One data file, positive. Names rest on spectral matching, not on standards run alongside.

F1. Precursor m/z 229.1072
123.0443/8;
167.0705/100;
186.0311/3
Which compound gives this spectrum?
Ion C11H17O5+, likely [M+H]+ of C11H16O5; structure open. Likely class: Phenols. Confidence 1.00. Energy setting: 27.5.
Ranked candidates for C11H16O5 [M+H]+: 49% 3-(4-hydroxy-3,5-dimethoxyphenyl)propane-1,2-diol, COc1cc(CC(O)CO)cc(OC)c1O; 51% something else
Fragment ions: 167.0705 = C9H11O3+ (loss of C2H6O2); 123.0443 = C7H7O2+

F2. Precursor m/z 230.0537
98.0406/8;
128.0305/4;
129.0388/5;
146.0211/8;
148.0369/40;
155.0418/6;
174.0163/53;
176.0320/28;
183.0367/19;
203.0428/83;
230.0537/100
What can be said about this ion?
[M+H]+ of Flonicamid (C9H6F3N3O); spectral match. N#CCNC(=O)c1cnccc1C(F)(F)F Stereochemistry is not determined. Energy setting: 27.5.
Fragment ions: 230.0537 = C9H7F3N3O+ precursor; 203.0428 = C8H6F3N2O+ (loss of HCN); 183.0367 = C8H5F2N2O+ (loss of CH2FN); 176.0320 = C7H5F3NO+ from *C(=O)c1cnccc1C(F)(F)F; 174.0163 = C7H3F3NO+ from *C(=O)c1cnccc1C(F)(F)F; 155.0418 = C7H5F2N2+ (loss of C2H2FNO); 148.0369 = C6H5F3N+ from *c1cnccc1C(F)(F)F; 146.0211 = C6H3F3N+ from *c1cnccc1C(F)(F)F; 128.0305 = C6H4F2N+

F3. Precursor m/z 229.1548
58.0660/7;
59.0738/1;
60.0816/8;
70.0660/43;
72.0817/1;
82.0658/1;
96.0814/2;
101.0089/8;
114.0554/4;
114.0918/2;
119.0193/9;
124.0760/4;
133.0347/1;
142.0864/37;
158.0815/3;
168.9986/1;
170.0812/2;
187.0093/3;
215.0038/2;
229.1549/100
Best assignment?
Ion formula C11H21N2O3+; adduct and structure open. Likely class: Carboxylic acids and derivatives. Confidence 1.00. Energy setting: 27.5.
Ranked candidates for C11H20N2O3 [M]+: 30% Tmap, CC(C(=O)N1CCCC1C(=O)[O-])[N+](C)(C)C; 70% something else
Fragment ions: 229.1549 = C11H21N2O3+ precursor; 158.0815 = C7H12NO3+ (loss of C4H9N); 142.0864 = C7H12NO2+ (loss of C4H9NO); 124.0760 = C7H10NO+; 114.0918 = C6H12NO+; 114.0554 = C5H8NO2+; 96.0814 = C6H10N+; 70.0660 = C4H8N+; 60.0816 = C3H10N+; 58.0660 = C3H8N+

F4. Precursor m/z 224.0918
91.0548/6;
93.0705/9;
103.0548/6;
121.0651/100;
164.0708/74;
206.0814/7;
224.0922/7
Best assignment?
Ion formula C11H14NO4+; adduct and structure open. Likely class: Phenols. Confidence 1.00. Energy setting: 27.5.
Fragment ions: 224.0922 = C11H14NO4+ precursor; 206.0814 = C11H12NO3+ (loss of H2O); 164.0708 = C9H10NO2+ (loss of C2H4O2); 121.0651 = C8H9O+; 103.0548 = C8H7+; 93.0705 = C7H9+; 91.0548 = C7H7+

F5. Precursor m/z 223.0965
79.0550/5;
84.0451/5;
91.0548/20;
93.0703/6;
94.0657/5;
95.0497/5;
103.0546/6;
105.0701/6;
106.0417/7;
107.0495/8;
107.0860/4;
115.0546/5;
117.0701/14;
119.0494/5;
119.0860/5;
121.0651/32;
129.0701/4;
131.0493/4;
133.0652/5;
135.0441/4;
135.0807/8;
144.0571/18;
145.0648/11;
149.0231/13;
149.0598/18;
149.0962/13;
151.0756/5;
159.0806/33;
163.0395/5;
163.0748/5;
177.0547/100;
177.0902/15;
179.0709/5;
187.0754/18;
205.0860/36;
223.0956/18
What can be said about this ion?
Ion C12H15O4+, likely [M+H]+ of C12H14O4; structure open. Confidence 0.90. Energy setting: 27.5.
Fragment ions: 223.0956 = C12H15O4+ precursor; 205.0860 = C12H13O3+ (loss of H2O); 187.0754 = C12H11O2+ (loss of 2 H2O); 179.0709 = C10H11O3+ (loss of C2H4O); 177.0547 = C10H9O3+ (loss of C2H6O); 163.0748 = C10H11O2+ (loss of C2H4O2); 163.0395 = C9H7O3+ (loss of C3H8O); 159.0806 = C11H11O+ (loss of CH2O2 + H2O); 151.0756 = C9H11O2+ (loss of C3H4O2); 149.0962 = C10H13O+ (loss of C2H2O3); 149.0598 = C9H9O2+ (loss of C3H6O2); 149.0231 = C8H5O3+ (loss of C4H10O); 145.0648 = C10H9O+ (loss of C2H6O3); 144.0571 = C10H8O+•; 135.0807 = C9H11O+ (loss of C3H4O3); 135.0441 = C8H7O2+ (loss of C4H8O2); 133.0652 = C9H9O+ (loss of C3H6O3); 131.0493 = C9H7O+ (loss of C3H8O3); 121.0651 = C8H9O+; 119.0860 = C9H11+; 119.0494 = C8H7O+; 117.0701 = C9H9+; 115.0546 = C9H7+; 107.0860 = C8H11+; 107.0495 = C7H7O+; 105.0701 = C8H9+; 103.0546 = C8H7+; 95.0497 = C6H7O+; 93.0703 = C7H9+; 91.0548 = C7H7+; 79.0550 = C6H7+

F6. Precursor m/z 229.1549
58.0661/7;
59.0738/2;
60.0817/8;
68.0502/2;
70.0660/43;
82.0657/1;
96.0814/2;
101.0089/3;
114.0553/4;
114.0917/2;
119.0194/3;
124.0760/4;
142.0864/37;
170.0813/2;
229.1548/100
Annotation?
Ion formula C11H21N2O3+; adduct and structure open. Likely class: Carboxylic acids and derivatives. Confidence 1.00. Energy setting: 27.5.
Ranked candidates for C11H20N2O3 [M]+: 30% Tmap, CC(C(=O)N1CCCC1C(=O)[O-])[N+](C)(C)C; 70% something else
Fragment ions: 229.1548 = C11H21N2O3+ precursor; 170.0813 = C8H12NO3+ (loss of C3H9N); 142.0864 = C7H12NO2+ (loss of C4H9NO); 124.0760 = C7H10NO+; 114.0917 = C6H12NO+; 114.0553 = C5H8NO2+; 96.0814 = C6H10N+; 70.0660 = C4H8N+; 60.0817 = C3H10N+; 58.0661 = C3H8N+

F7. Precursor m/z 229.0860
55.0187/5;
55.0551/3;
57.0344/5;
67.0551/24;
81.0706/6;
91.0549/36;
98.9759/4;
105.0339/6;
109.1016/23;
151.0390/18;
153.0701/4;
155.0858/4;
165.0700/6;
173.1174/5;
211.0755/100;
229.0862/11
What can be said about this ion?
Ion C14H13O3+, likely [M+H]+ of C14H12O3; structure open. Likely class: Benzene and substituted derivatives. Confidence 0.98. Energy setting: 27.5.
Ranked candidates for C14H12O3 [M+H]+: 38% 5-benzyl-2-hydroxybenzoic acid, O=C(O)c1cc(Cc2ccccc2)ccc1O; 62% something else
Fragment ions: 229.0862 = C14H13O3+ precursor; 211.0755 = C14H11O2+ (loss of H2O); 165.0700 = C13H9+ (loss of CH2O2 + H2O); 155.0858 = C12H11+ (loss of C2H2O3); 151.0390 = C8H7O3+ (loss of C6H6); 105.0339 = C7H5O+; 91.0549 = C7H7+; 81.0706 = C6H9+; 67.0551 = C5H7+; 57.0344 = C3H5O+; 55.0187 = C3H3O+

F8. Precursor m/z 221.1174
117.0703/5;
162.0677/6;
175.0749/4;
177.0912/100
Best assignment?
Ion formula C13H17O3+; adduct and structure open. Confidence 1.00. Energy setting: 27.5.
Fragment ions: 177.0912 = C11H13O2+ (loss of C2H4O); 117.0703 = C9H9+

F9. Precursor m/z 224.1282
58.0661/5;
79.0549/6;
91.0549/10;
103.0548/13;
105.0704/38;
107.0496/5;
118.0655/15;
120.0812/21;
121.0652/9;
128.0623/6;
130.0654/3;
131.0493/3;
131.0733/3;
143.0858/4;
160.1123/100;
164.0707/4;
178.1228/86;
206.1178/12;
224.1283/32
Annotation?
Ion formula C12H18NO3+; adduct and structure open. Likely class: Carboxylic acids and derivatives. Confidence 1.00. Energy setting: 27.5.
Fragment ions: 224.1283 = C12H18NO3+ precursor; 206.1178 = C12H16NO2+ (loss of H2O); 178.1228 = C11H16NO+ (loss of CH2O2); 160.1123 = C11H14N+ (loss of CH2O2 + H2O); 143.0858 = C11H11+ (loss of CH7NO3); 121.0652 = C8H9O+; 120.0812 = C8H10N+; 118.0655 = C8H8N+; 107.0496 = C7H7O+; 105.0704 = C8H9+; 103.0548 = C8H7+; 91.0549 = C7H7+; 79.0549 = C6H7+; 58.0661 = C3H8N+

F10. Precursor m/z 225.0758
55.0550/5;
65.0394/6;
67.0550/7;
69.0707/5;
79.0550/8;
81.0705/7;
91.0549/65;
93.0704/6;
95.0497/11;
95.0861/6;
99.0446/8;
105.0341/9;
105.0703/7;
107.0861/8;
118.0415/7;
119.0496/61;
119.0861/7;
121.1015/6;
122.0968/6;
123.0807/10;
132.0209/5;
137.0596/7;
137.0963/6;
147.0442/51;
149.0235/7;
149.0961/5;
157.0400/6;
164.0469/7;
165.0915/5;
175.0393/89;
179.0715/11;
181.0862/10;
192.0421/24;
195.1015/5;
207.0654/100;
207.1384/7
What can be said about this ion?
[M+H]+ of C11H12O5. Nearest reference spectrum Sinapic acid, COc1cc(C=CC(=O)O)cc(OC)c1O; the fit is partial, so an isomer is as likely. Class: Phenylpropanoids and polyketides / Cinnamic acids and derivatives. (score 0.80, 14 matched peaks). Energy setting: 27.5.
Fragment ions: 207.0654 = C11H11O4+ (loss of H2O); 192.0421 = C10H8O4+•; 181.0862 = C10H13O3+ (loss of CO2); 179.0715 = C10H11O3+ (loss of CH2O2); 175.0393 = C10H7O3+ (loss of CH6O2); 149.0235 = C8H5O3+ (loss of C3H8O2); 147.0442 = C9H7O2+ (loss of C2H6O3); 119.0496 = C8H7O+; 95.0497 = C6H7O+; 91.0549 = C7H7+; 65.0394 = C5H5+

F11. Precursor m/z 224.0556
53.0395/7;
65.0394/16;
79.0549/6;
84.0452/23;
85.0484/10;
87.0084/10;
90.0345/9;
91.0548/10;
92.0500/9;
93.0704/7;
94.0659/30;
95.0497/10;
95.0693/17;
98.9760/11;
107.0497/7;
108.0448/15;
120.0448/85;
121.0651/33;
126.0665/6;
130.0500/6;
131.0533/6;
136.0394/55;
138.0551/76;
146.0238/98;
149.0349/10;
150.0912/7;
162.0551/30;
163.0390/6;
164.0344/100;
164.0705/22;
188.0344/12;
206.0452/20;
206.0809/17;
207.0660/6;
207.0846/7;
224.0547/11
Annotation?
Ion C10H10NO5+, likely [M+H]+ of C10H9NO5; structure open. Likely class: Benzene and substituted derivatives. Confidence 0.96. Energy setting: 27.5.
Ranked candidates for C10H9NO5 [M+H]+: 21% 3-[(2-carboxyacetyl)amino]benzoic acid, O=C(O)CC(=O)Nc1cccc(C(=O)O)c1; 5% 2-(2-carboxyacetamido)benzoic acid, O=C(O)CC(=O)Nc1ccccc1C(=O)O; 4% 4-[(2-carboxyacetyl)amino]benzoic acid, O=C(O)CC(=O)Nc1ccc(C(=O)O)cc1; 70% something else
Fragment ions: 224.0547 = C10H10NO5+ precursor; 206.0452 = C10H8NO4+ (loss of H2O); 188.0344 = C10H6NO3+ (loss of 2 H2O); 164.0344 = C8H6NO3+ (loss of C2H4O2); 163.0390 = C9H7O3+ (loss of CH3NO2); 162.0551 = C9H8NO2+ (loss of CH2O3); 138.0551 = C7H8NO2+ (loss of C3H2O3); 136.0394 = C7H6NO2+ (loss of C3H4O3); 121.0651 = C8H9O+; 120.0448 = C7H6NO+; 108.0448 = C6H6NO+; 107.0497 = C7H7O+; 95.0497 = C6H7O+; 94.0659 = C6H8N+; 93.0704 = C7H9+; 92.0500 = C6H6N+; 91.0548 = C7H7+; 90.0345 = C6H4N+; 87.0084 = C3H3O3+; 84.0452 = C4H6NO+; 79.0549 = C6H7+; 65.0394 = C5H5+; 53.0395 = C4H5+

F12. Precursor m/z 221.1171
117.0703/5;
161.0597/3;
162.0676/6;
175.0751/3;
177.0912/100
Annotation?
Ion formula C13H17O3+; adduct and structure open. Confidence 1.00. Energy setting: 27.5.
Fragment ions: 177.0912 = C11H13O2+ (loss of C2H4O); 117.0703 = C9H9+

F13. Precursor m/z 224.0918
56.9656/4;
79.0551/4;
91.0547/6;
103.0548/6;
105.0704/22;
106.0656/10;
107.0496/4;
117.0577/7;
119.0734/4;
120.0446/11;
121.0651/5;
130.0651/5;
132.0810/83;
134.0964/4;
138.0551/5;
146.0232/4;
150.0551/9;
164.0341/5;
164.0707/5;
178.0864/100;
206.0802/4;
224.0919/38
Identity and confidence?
Ion C11H14NO4+, likely [M+H]+ of C11H13NO4; structure open. Likely class: Carboxylic acids and derivatives. Confidence 0.94. Energy setting: 27.5.
Ranked candidates for C11H13NO4 [M+H]+: 49% 2-(carboxymethylamino)-3-phenylpropanoic acid, O=C(O)CNC(Cc1ccccc1)C(=O)O; 51% something else
Fragment ions: 224.0919 = C11H14NO4+ precursor; 178.0864 = C10H12NO2+ (loss of CH2O2); 164.0707 = C9H10NO2+ (loss of C2H4O2); 164.0341 = C8H6NO3+ (loss of C3H8O); 150.0551 = C8H8NO2+ (loss of C3H6O2); 138.0551 = C7H8NO2+ (loss of C4H6O2); 132.0810 = C9H10N+ (loss of C2H4O4); 130.0651 = C9H8N+ (loss of C2H6O4); 121.0651 = C8H9O+; 120.0446 = C7H6NO+; 106.0656 = C7H8N+; 105.0704 = C8H9+; 103.0548 = C8H7+; 91.0547 = C7H7+

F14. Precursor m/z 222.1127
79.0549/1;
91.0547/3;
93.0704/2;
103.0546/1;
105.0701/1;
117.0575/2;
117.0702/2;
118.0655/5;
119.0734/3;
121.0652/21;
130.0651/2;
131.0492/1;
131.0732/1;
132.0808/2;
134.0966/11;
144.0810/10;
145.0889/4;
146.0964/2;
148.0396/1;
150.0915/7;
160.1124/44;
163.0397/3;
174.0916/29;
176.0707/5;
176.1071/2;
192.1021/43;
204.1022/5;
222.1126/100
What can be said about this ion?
Ion formula C12H16NO3+; adduct and structure open. Confidence 0.99. Energy setting: 27.5.
Fragment ions: 222.1126 = C12H16NO3+ precursor; 204.1022 = C12H14NO2+ (loss of H2O); 192.1021 = C11H14NO2+ (loss of CH2O); 176.0707 = C10H10NO2+ (loss of C2H6O); 174.0916 = C11H12NO+ (loss of CH4O2); 163.0397 = C9H7O3+ (loss of C3H9N); 160.1124 = C11H14N+ (loss of CH2O3); 150.0915 = C9H12NO+ (loss of C3H4O2); 146.0964 = C10H12N+ (loss of C2H4O3); 144.0810 = C10H10N+ (loss of C2H6O3); 134.0966 = C9H12N+ (loss of C3H4O3); 130.0651 = C9H8N+ (loss of C3H8O3); 121.0652 = C8H9O+; 118.0655 = C8H8N+; 93.0704 = C7H9+; 91.0547 = C7H7+

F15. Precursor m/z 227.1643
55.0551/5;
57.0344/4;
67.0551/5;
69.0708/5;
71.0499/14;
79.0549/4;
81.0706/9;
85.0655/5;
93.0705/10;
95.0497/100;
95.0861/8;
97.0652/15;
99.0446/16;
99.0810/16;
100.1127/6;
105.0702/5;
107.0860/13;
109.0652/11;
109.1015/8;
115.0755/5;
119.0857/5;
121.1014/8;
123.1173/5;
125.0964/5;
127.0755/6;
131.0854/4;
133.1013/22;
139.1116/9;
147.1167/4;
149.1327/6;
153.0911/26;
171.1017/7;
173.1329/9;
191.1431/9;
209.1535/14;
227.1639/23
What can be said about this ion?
Ion C13H23O3+, likely [M+H]+ of C13H22O3; structure open. Confidence 0.93. Energy setting: 27.5.
Fragment ions: 227.1639 = C13H23O3+ precursor; 209.1535 = C13H21O2+ (loss of H2O); 191.1431 = C13H19O+ (loss of 2 H2O); 173.1329 = C13H17+ (loss of 3 H2O); 171.1017 = C9H15O3+ (loss of C4H8); 153.0911 = C9H13O2+ (loss of C4H10O); 149.1327 = C11H17+ (loss of C2H6O3); 147.1167 = C11H15+ (loss of C2H8O3); 139.1116 = C9H15O+ (loss of C4H8O2); 133.1013 = C10H13+ (loss of C3H10O3); 131.0854 = C10H11+ (loss of C3H12O3); 127.0755 = C7H11O2+; 125.0964 = C8H13O+; 123.1173 = C9H15+; 121.1014 = C9H13+; 119.0857 = C9H11+; 115.0755 = C6H11O2+; 109.1015 = C8H13+; 109.0652 = C7H9O+; 107.0860 = C8H11+; 105.0702 = C8H9+; 99.0810 = C6H11O+; 99.0446 = C5H7O2+; 97.0652 = C6H9O+; 95.0861 = C7H11+; 95.0497 = C6H7O+; 93.0705 = C7H9+; 85.0655 = C5H9O+; 81.0706 = C6H9+; 71.0499 = C4H7O+; 69.0708 = C5H9+; 67.0551 = C5H7+; 57.0344 = C3H5O+; 55.0551 = C4H7+

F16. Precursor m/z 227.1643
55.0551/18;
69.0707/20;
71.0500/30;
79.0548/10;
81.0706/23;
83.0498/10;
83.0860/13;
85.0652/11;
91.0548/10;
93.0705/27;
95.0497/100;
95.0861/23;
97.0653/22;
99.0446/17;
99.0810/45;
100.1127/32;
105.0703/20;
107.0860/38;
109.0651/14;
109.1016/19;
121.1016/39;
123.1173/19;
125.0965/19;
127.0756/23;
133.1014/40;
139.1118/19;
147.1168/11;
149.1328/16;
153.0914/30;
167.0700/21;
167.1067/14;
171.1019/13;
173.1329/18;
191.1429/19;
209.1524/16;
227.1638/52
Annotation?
Ion C13H23O3+, likely [M+H]+ of C13H22O3; structure open. Confidence 0.93. Energy setting: 27.5.
Fragment ions: 227.1638 = C13H23O3+ precursor; 191.1429 = C13H19O+ (loss of 2 H2O); 173.1329 = C13H17+ (loss of 3 H2O); 171.1019 = C9H15O3+ (loss of C4H8); 167.1067 = C10H15O2+ (loss of C3H8O); 153.0914 = C9H13O2+ (loss of C4H10O); 149.1328 = C11H17+ (loss of C2H6O3); 147.1168 = C11H15+ (loss of C2H8O3); 139.1118 = C9H15O+ (loss of C4H8O2); 133.1014 = C10H13+ (loss of C3H10O3); 127.0756 = C7H11O2+; 125.0965 = C8H13O+; 123.1173 = C9H15+; 121.1016 = C9H13+; 109.1016 = C8H13+; 109.0651 = C7H9O+; 107.0860 = C8H11+; 105.0703 = C8H9+; 99.0810 = C6H11O+; 99.0446 = C5H7O2+; 97.0653 = C6H9O+; 95.0861 = C7H11+; 95.0497 = C6H7O+; 93.0705 = C7H9+; 91.0548 = C7H7+; 85.0652 = C5H9O+; 83.0860 = C6H11+; 83.0498 = C5H7O+; 81.0706 = C6H9+; 79.0548 = C6H7+; 71.0500 = C4H7O+; 69.0707 = C5H9+; 55.0551 = C4H7+

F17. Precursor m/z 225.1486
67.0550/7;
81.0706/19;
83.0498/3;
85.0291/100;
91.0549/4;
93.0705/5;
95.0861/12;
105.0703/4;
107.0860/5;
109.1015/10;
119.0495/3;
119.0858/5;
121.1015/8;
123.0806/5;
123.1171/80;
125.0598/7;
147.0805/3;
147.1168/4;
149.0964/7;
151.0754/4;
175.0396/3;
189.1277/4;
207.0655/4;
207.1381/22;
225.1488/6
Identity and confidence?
Ion formula C13H21O3+; adduct and structure open. Confidence 1.00. Energy setting: 27.5.
Fragment ions: 225.1488 = C13H21O3+ precursor; 207.1381 = C13H19O2+ (loss of H2O); 149.0964 = C10H13O+ (loss of C3H8O2); 147.1168 = C11H15+ (loss of C2H6O3); 125.0598 = C7H9O2+; 123.1171 = C9H15+; 123.0806 = C8H11O+; 121.1015 = C9H13+; 119.0858 = C9H11+; 109.1015 = C8H13+; 107.0860 = C8H11+; 105.0703 = C8H9+; 95.0861 = C7H11+; 93.0705 = C7H9+; 91.0549 = C7H7+; 85.0291 = C4H5O2+; 81.0706 = C6H9+; 67.0550 = C5H7+

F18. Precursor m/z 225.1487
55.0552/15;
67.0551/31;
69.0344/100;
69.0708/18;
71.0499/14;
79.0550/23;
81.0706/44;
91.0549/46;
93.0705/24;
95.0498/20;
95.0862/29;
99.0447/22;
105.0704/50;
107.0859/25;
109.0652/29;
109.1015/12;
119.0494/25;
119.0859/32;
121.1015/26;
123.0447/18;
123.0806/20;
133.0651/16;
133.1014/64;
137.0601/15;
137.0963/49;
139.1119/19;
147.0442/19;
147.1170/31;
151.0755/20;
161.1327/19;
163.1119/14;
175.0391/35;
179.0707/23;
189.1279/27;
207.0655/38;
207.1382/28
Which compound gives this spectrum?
Ion C13H21O3+, likely [M+H]+ of C13H20O3; structure open. Confidence 0.97. Energy setting: 27.5.
Fragment ions: 207.1382 = C13H19O2+ (loss of H2O); 189.1279 = C13H17O+ (loss of 2 H2O); 163.1119 = C11H15O+ (loss of C2H6O2); 161.1327 = C12H17+ (loss of CH2O2 + H2O); 151.0755 = C9H11O2+ (loss of C4H10O); 147.1170 = C11H15+ (loss of C2H6O3); 139.1119 = C9H15O+ (loss of C4H6O2); 137.0963 = C9H13O+ (loss of C4H8O2); 137.0601 = C8H9O2+ (loss of C5H12O); 133.1014 = C10H13+ (loss of C3H8O3); 123.0806 = C8H11O+; 123.0447 = C7H7O2+; 121.1015 = C9H13+; 119.0859 = C9H11+; 119.0494 = C8H7O+; 109.1015 = C8H13+; 109.0652 = C7H9O+; 107.0859 = C8H11+; 105.0704 = C8H9+; 99.0447 = C5H7O2+; 95.0862 = C7H11+; 95.0498 = C6H7O+; 93.0705 = C7H9+; 91.0549 = C7H7+; 81.0706 = C6H9+; 79.0550 = C6H7+; 71.0499 = C4H7O+; 69.0708 = C5H9+; 69.0344 = C4H5O+; 67.0551 = C5H7+; 55.0552 = C4H7+

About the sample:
Species named by the depositors: Saraca dives
Acquired on: Q Exactive
Dataset: Reference metabolome of Saraca dives, several tissues, redundant spectra removed
